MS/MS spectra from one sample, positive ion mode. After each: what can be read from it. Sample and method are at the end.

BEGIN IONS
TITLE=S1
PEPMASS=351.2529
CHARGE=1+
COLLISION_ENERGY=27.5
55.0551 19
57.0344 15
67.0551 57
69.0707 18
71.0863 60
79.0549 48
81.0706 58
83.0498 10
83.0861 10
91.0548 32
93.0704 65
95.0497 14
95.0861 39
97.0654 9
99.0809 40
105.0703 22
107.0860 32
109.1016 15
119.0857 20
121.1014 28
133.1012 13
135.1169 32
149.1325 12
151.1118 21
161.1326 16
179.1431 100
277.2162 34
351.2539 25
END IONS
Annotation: The ion is C21H35O4+.
Peak assignments: 351.2539: C21H35O4+ (precursor); 277.2162: C18H29O2+ (loss of C3H6O2); 179.1431: C12H19O+; 161.1326: C12H17+; 151.1118: C10H15O+; 149.1325: C11H17+; 135.1169: C10H15+; 133.1012: C10H13+; 121.1014: C9H13+; 119.0857: C9H11+; 109.1016: C8H13+; 107.0860: C8H11+; 105.0703: C8H9+; 99.0809: C6H11O+; 97.0654: C6H9O+; 95.0861: C7H11+; 95.0497: C6H7O+; 93.0704: C7H9+; 91.0548: C7H7+; 83.0861: C6H11+; 83.0498: C5H7O+; 81.0706: C6H9+; 79.0549: C6H7+; 71.0863: C5H11+; 69.0707: C5H9+; 67.0551: C5H7+; 57.0344: C3H5O+; 55.0551: C4H7+

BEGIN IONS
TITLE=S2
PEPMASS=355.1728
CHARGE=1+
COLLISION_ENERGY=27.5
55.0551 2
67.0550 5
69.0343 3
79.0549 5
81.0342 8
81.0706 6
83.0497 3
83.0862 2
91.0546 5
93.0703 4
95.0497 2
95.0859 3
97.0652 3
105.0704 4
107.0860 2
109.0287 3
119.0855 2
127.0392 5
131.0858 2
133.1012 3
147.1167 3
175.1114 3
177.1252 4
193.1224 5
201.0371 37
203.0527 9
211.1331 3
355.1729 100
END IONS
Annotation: C16H28NaO7+; most likely C16H28O7 as [M+Na]+. No structure assigned.
Peak assignments: 355.1729: C16H28NaO7+ (precursor); 211.1331: C12H19O3+; 203.0527: C6H12NaO6+; 201.0371: C6H10NaO6+; 193.1224: C12H17O2+; 177.1252: C10H18NaO+; 175.1114: C12H15O+; 147.1167: C11H15+; 133.1012: C10H13+; 131.0858: C10H11+; 127.0392: C6H7O3+; 119.0855: C9H11+; 109.0287: C6H5O2+; 107.0860: C8H11+; 105.0704: C8H9+; 97.0652: C6H9O+; 95.0859: C7H11+; 95.0497: C6H7O+; 93.0703: C7H9+; 91.0546: C7H7+; 83.0862: C6H11+; 83.0497: C5H7O+; 81.0706: C6H9+; 81.0342: C5H5O+; 79.0549: C6H7+; 69.0343: C4H5O+; 67.0550: C5H7+; 55.0551: C4H7+
Ranked candidates for C16H28O7 [M+Na]+: CC(C)=CCC(O)C(C)=CCOC1OC(CO)C(O)C(O)C1O, p=0.06; C=CC(C)(O)CCC=C(C)COC1OC(CO)C(O)C(O)C1O, p=0.05; not listed, p=0.89

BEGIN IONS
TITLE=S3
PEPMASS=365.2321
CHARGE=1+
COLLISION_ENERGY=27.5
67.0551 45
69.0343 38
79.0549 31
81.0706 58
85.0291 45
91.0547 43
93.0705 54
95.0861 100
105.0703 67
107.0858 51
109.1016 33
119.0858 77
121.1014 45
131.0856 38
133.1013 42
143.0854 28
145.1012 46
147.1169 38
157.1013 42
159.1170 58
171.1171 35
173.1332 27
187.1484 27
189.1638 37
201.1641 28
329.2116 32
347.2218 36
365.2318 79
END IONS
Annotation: The ion is C21H33O5+.
Peak assignments: 365.2318: C21H33O5+ (precursor); 347.2218: C21H31O4+ (loss of H2O); 329.2116: C21H29O3+ (loss of 2 H2O); 201.1641: C15H21+; 189.1638: C14H21+; 187.1484: C14H19+; 173.1332: C13H17+; 171.1171: C13H15+; 159.1170: C12H15+; 157.1013: C12H13+; 147.1169: C11H15+; 145.1012: C11H13+; 143.0854: C11H11+; 133.1013: C10H13+; 131.0856: C10H11+; 121.1014: C9H13+; 119.0858: C9H11+; 109.1016: C8H13+; 107.0858: C8H11+; 105.0703: C8H9+; 95.0861: C7H11+; 93.0705: C7H9+; 91.0547: C7H7+; 85.0291: C4H5O2+; 81.0706: C6H9+; 79.0549: C6H7+; 69.0343: C4H5O+; 67.0551: C5H7+

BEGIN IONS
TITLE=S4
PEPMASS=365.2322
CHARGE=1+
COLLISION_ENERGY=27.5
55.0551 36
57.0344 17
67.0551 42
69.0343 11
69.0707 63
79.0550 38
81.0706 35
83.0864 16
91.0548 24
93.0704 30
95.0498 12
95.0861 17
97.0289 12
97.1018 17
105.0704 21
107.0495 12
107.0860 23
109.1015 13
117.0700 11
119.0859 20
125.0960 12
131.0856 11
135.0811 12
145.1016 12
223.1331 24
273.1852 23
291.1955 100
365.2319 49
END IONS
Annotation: The ion is C21H33O5+.
Peak assignments: 365.2319: C21H33O5+ (precursor); 291.1955: C18H27O3+ (loss of C3H6O2); 273.1852: C18H25O2+ (loss of C3H8O3); 223.1331: C13H19O3+; 145.1016: C11H13+; 135.0811: C9H11O+; 131.0856: C10H11+; 125.0960: C8H13O+; 119.0859: C9H11+; 117.0700: C9H9+; 109.1015: C8H13+; 107.0860: C8H11+; 107.0495: C7H7O+; 105.0704: C8H9+; 97.1018: C7H13+; 97.0289: C5H5O2+; 95.0861: C7H11+; 95.0498: C6H7O+; 93.0704: C7H9+; 91.0548: C7H7+; 83.0864: C6H11+; 81.0706: C6H9+; 79.0550: C6H7+; 69.0707: C5H9+; 69.0343: C4H5O+; 67.0551: C5H7+; 57.0344: C3H5O+; 55.0551: C4H7+

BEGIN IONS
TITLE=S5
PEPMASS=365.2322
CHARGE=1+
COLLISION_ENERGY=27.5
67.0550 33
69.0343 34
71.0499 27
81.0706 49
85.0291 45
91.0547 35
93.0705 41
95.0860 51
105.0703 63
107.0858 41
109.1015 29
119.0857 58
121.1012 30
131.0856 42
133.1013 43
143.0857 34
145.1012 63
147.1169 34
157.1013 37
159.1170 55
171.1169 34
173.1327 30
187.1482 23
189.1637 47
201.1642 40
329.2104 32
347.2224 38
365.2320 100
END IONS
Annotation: The ion is C21H33O5+.
Peak assignments: 365.2320: C21H33O5+ (precursor); 347.2224: C21H31O4+ (loss of H2O); 201.1642: C15H21+; 189.1637: C14H21+; 187.1482: C14H19+; 173.1327: C13H17+; 171.1169: C13H15+; 159.1170: C12H15+; 157.1013: C12H13+; 147.1169: C11H15+; 145.1012: C11H13+; 143.0857: C11H11+; 133.1013: C10H13+; 131.0856: C10H11+; 121.1012: C9H13+; 119.0857: C9H11+; 109.1015: C8H13+; 107.0858: C8H11+; 105.0703: C8H9+; 95.0860: C7H11+; 93.0705: C7H9+; 91.0547: C7H7+; 85.0291: C4H5O2+; 81.0706: C6H9+; 71.0499: C4H7O+; 69.0343: C4H5O+; 67.0550: C5H7+

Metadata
Organism listed for the study: Lygodium japonicum
Acquired on: Q Exactive
Study: Reference metabolome of Lygodium japonicum, several tissues, redundant spectra removed
